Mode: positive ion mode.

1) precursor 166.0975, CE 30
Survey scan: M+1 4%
very strong, over 60%: 124.0869 [C6H10N3+]
strong, 25 to 60%: 166.0975 [precursor]
medium, 5 to 25%: 125.0709 [C6H9N2O+]
Annotation: Likely formula C8H11N3O ([M+H]+, ion C8H12N3O+). Elutes at 2.1 min.
Possible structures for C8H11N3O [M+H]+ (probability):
N-(2,5-dimethylpyrimidin-4-yl)acetamide, CC(=O)Nc1nc(C)ncc1C (in silico), p=0.08
N-(2,6-dimethylpyrimidin-4-yl)acetamide, CC(=O)Nc1cc(C)nc(C)n1 (in silico), p=0.06
N-(4,6-dimethylpyrimidin-2-yl)acetamide, CC(=O)Nc1nc(C)cc(C)n1, p=0.06
something else, p=0.80

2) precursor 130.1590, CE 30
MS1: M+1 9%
very strong, over 60%: 130.1590 [precursor]
strong, 25 to 60%: 88.1121 [C5H14N+]
medium, 5 to 25%: 74.0964 [C4H12N+]
Annotation: Composition C8H20N+; not identified further. Class: Organonitrogen compounds. Elutes at 2.0 min.

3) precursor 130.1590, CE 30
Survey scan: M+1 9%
very strong, over 60%: 130.1590 [precursor]
strong, 25 to 60%: 88.1121 [C5H14N+]
medium, 5 to 25%: 74.0964 [C4H12N+]
Annotation: Composition C8H20N+; not identified further. Elutes at 1.9 min.

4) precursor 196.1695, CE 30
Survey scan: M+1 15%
very strong, over 60%: 196.1695 [precursor]
weak, up to 5%: 84.0445 [C4H6NO+] 95.0856 [C7H11+]
Annotation: Composition C12H22NO+; not identified further. Elutes at 2.0 min.

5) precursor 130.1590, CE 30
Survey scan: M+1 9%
very strong, over 60%: 130.1590 [precursor]
strong, 25 to 60%: 88.1121 [C5H14N+]
medium, 5 to 25%: 74.0964 [C4H12N+]
Annotation: Composition C8H20N+; not identified further. Class: Organonitrogen compounds. Elutes at 2.0 min.

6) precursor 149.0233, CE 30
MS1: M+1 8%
very strong, over 60%: 149.0232 [precursor]
medium, 5 to 25%: 121.0285 [C7H5O2+]
weak, up to 5%: 121.0392 93.0333 [C6H5O+] 111.0438
Annotation: Composition C8H5O3+; not identified further. Elutes at 2.0 min.

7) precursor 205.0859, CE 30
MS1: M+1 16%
very strong, over 60%: 149.0233 [C8H5O3+]
Annotation: Composition C12H13O3+; not identified further. Elutes at 2.0 min.

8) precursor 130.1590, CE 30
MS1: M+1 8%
very strong, over 60%: 130.1590 [precursor]
strong, 25 to 60%: 88.1120 [C5H14N+]
medium, 5 to 25%: 74.0964 [C4H12N+]
Annotation: Composition C8H20N+; not identified further. Class: Organonitrogen compounds. Elutes at 2.0 min.

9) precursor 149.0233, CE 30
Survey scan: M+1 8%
very strong, over 60%: 149.0233 [precursor]
medium, 5 to 25%: 121.0286 [C7H5O2+]
weak, up to 5%: 121.0394 93.0335 [C6H5O+] 111.0436
Annotation: Composition C8H5O3+; not identified further. Elutes at 1.9 min.

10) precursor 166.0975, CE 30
very strong, over 60%: 124.0870 [C6H10N3+]
strong, 25 to 60%: 166.0977 [precursor]
medium, 5 to 25%: 125.0706 [C6H9N2O+]
Annotation: Likely formula C8H11N3O ([M+H]+, ion C8H12N3O+). Elutes at 1.9 min.

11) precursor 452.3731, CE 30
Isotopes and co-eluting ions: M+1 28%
very strong, over 60%: 452.3729 [precursor] 85.0284 [C4H5O2+]
medium, 5 to 25%: 80.9474
weak, up to 5%: 219.0035 144.1016
Annotation: Tentative composition C27H50NO4+. Elutes at 1.8 min.

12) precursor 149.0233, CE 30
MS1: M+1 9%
very strong, over 60%: 149.0233 [precursor]
medium, 5 to 25%: 121.0286 [C7H5O2+]
weak, up to 5%: 121.0393 93.0336 [C6H5O+] 111.0438
Annotation: Composition C8H5O3+; not identified further. Elutes at 2.1 min.

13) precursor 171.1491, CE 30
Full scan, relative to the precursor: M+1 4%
very strong, over 60%: 171.1490 [precursor]
strong, 25 to 60%: 89.0710 [C3H9N2O+] 72.0444 [C3H6NO+]
medium, 5 to 25%: 83.0855 [C6H11+]
Annotation: Likely formula C9H18N2O ([M+H]+, ion C9H19N2O+). Elutes at 2.0 min.
Possible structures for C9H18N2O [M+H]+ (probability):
3-Cyclohexyl-1,1-dimethylurea, CN(C)C(=O)NC1CCCCC1, p=0.23
something else, p=0.77

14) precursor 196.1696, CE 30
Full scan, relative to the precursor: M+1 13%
very strong, over 60%: 196.1695 [precursor]
weak, up to 5%: 84.0446 [C4H6NO+] 81.0698 [C6H9+] 95.0855 [C7H11+]
Annotation: Composition C12H22NO+; not identified further. Elutes at 2.0 min.

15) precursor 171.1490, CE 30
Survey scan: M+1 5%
very strong, over 60%: 171.1491 [precursor]
strong, 25 to 60%: 89.0709 [C3H9N2O+] 72.0445 [C3H6NO+]
medium, 5 to 25%: 83.0853 [C6H11+]
Annotation: Likely formula C9H18N2O ([M+H]+, ion C9H19N2O+). Elutes at 2.0 min.
Possible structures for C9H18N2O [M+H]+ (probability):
3-Cyclohexyl-1,1-dimethylurea, CN(C)C(=O)NC1CCCCC1, p=0.23
something else, p=0.77

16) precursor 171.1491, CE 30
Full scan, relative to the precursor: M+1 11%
very strong, over 60%: 171.1490 [precursor] 89.0709 [C3H9N2O+]
strong, 25 to 60%: 72.0444 [C3H6NO+]
medium, 5 to 25%: 83.0855 [C6H11+]
Annotation: Likely formula C9H18N2O ([M+H]+, ion C9H19N2O+). Elutes at 1.9 min.
Possible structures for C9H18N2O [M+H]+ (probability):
3-Cyclohexyl-1,1-dimethylurea, CN(C)C(=O)NC1CCCCC1, p=0.23
something else, p=0.77

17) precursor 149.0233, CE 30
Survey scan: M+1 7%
very strong, over 60%: 149.0233 [precursor]
medium, 5 to 25%: 121.0286 [C7H5O2+]
weak, up to 5%: 121.0393 93.0335 [C6H5O+] 111.0438
Annotation: Composition C8H5O3+; not identified further. Elutes at 2.0 min.

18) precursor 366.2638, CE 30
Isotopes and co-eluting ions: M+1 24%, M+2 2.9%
very strong, over 60%: 88.1121 [C5H14N+]
strong, 25 to 60%: 80.9477
medium, 5 to 25%: 219.2530 126.9684
Annotation: Composition C21H36NO4+; not identified further. Elutes at 1.9 min.

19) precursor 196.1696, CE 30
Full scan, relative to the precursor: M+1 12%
very strong, over 60%: 196.1695 [precursor]
weak, up to 5%: 84.0445 [C4H6NO+] 95.0854 [C7H11+] 81.0696 [C6H9+]
Annotation: Composition C12H22NO+; not identified further. Elutes at 2.0 min.

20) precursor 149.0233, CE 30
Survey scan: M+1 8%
very strong, over 60%: 149.0233 [precursor]
strong, 25 to 60%: 121.0285 [C7H5O2+]
weak, up to 5%: 121.0392 93.0334 [C6H5O+] 111.0439
Annotation: Composition C8H5O3+; not identified further. Elutes at 1.9 min.

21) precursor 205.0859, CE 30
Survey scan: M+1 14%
very strong, over 60%: 149.0233 [C8H5O3+]
Annotation: Composition C12H13O3+; not identified further. Elutes at 2.1 min.

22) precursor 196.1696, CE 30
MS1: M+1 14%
very strong, over 60%: 196.1695 [precursor]
weak, up to 5%: 95.0856 [C7H11+] 84.0443 [C4H6NO+] 81.0698 [C6H9+]
Annotation: Composition C12H22NO+; not identified further. Elutes at 1.9 min.

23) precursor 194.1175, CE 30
very strong, over 60%: 194.1197 [precursor]
strong, 25 to 60%: 135.0441 [C8H7O2+]
medium, 5 to 25%: 98.0600 [C5H8NO+]
Annotation: Composition C11H16NO2+; not identified further. Elutes at 2.1 min.

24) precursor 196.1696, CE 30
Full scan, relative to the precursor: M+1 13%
very strong, over 60%: 196.1695 [precursor]
weak, up to 5%: 81.0698 [C6H9+] 84.0444 [C4H6NO+] 95.0856 [C7H11+] 178.1592 [C12H20N+]
Annotation: Composition C12H22NO+; not identified further. Elutes at 2.1 min.

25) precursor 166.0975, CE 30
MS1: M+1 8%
very strong, over 60%: 124.0869 [C6H10N3+]
strong, 25 to 60%: 166.0975 [precursor]
medium, 5 to 25%: 125.0708 [C6H9N2O+]
weak, up to 5%: 80.9479
Annotation: Likely formula C8H11N3O ([M+H]+, ion C8H12N3O+). Class: Organonitrogen compounds. Elutes at 2.0 min.
Possible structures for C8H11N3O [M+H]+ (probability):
N-(2,5-dimethylpyrimidin-4-yl)acetamide, CC(=O)Nc1nc(C)ncc1C (in silico), p=0.08
N-(2,6-dimethylpyrimidin-4-yl)acetamide, CC(=O)Nc1cc(C)nc(C)n1 (in silico), p=0.06
N-(4,6-dimethylpyrimidin-2-yl)acetamide, CC(=O)Nc1nc(C)cc(C)n1, p=0.06
something else, p=0.80

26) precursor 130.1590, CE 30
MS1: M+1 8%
very strong, over 60%: 130.1590 [precursor]
strong, 25 to 60%: 88.1121 [C5H14N+]
medium, 5 to 25%: 74.0964 [C4H12N+]
Annotation: Composition C8H20N+; not identified further. Elutes at 1.9 min.

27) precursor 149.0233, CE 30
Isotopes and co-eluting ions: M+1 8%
very strong, over 60%: 149.0233 [precursor]
medium, 5 to 25%: 121.0282 [C7H5O2+]
weak, up to 5%: 121.0393 111.0440 93.0335 [C6H5O+]
Annotation: Composition C8H5O3+; not identified further. Elutes at 2.0 min.

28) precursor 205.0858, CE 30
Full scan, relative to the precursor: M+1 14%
very strong, over 60%: 149.0233 [C8H5O3+]
Annotation: Composition C12H13O3+; not identified further. Elutes at 2.0 min.

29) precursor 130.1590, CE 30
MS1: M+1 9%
very strong, over 60%: 130.1590 [precursor]
strong, 25 to 60%: 88.1121 [C5H14N+]
medium, 5 to 25%: 74.0964 [C4H12N+]
Annotation: Composition C8H20N+; not identified further. Class: Organonitrogen compounds. Elutes at 2.1 min.

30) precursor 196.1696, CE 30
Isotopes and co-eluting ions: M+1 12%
very strong, over 60%: 196.1695 [precursor]
weak, up to 5%: 84.0445 [C4H6NO+] 81.0697 [C6H9+] 95.0854 [C7H11+]
Annotation: Composition C12H22NO+; not identified further. Elutes at 1.9 min.

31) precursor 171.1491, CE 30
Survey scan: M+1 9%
very strong, over 60%: 171.1491 [precursor]
strong, 25 to 60%: 89.0710 [C3H9N2O+] 72.0445 [C3H6NO+]
medium, 5 to 25%: 83.0855 [C6H11+]
weak, up to 5%: 102.8613 91.9873
Annotation: Likely formula C9H18N2O ([M+H]+, ion C9H19N2O+). Elutes at 1.8 min.
Possible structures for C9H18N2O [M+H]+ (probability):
3-Cyclohexyl-1,1-dimethylurea, CN(C)C(=O)NC1CCCCC1, p=0.23
something else, p=0.77

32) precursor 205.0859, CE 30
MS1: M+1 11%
very strong, over 60%: 149.0233 [C8H5O3+]
Annotation: Composition C12H13O3+; not identified further. Elutes at 1.9 min.

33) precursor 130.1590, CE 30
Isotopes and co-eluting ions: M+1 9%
very strong, over 60%: 130.1590 [precursor]
strong, 25 to 60%: 88.1121 [C5H14N+]
medium, 5 to 25%: 74.0964 [C4H12N+]
Annotation: Composition C8H20N+; not identified further. Class: Organonitrogen compounds. Elutes at 1.9 min.

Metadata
Organism: Homo sapiens
MS platform: Thermo Q Exactive HF hybrid Orbitrap
Genotype: wild type
Mass range: lowmz
Time: 12 days
Treatment: fatty acid supplementation
Material: iPSC-derived cardiomyocytes
Method: reversed phase C18, positive mode
Dataset: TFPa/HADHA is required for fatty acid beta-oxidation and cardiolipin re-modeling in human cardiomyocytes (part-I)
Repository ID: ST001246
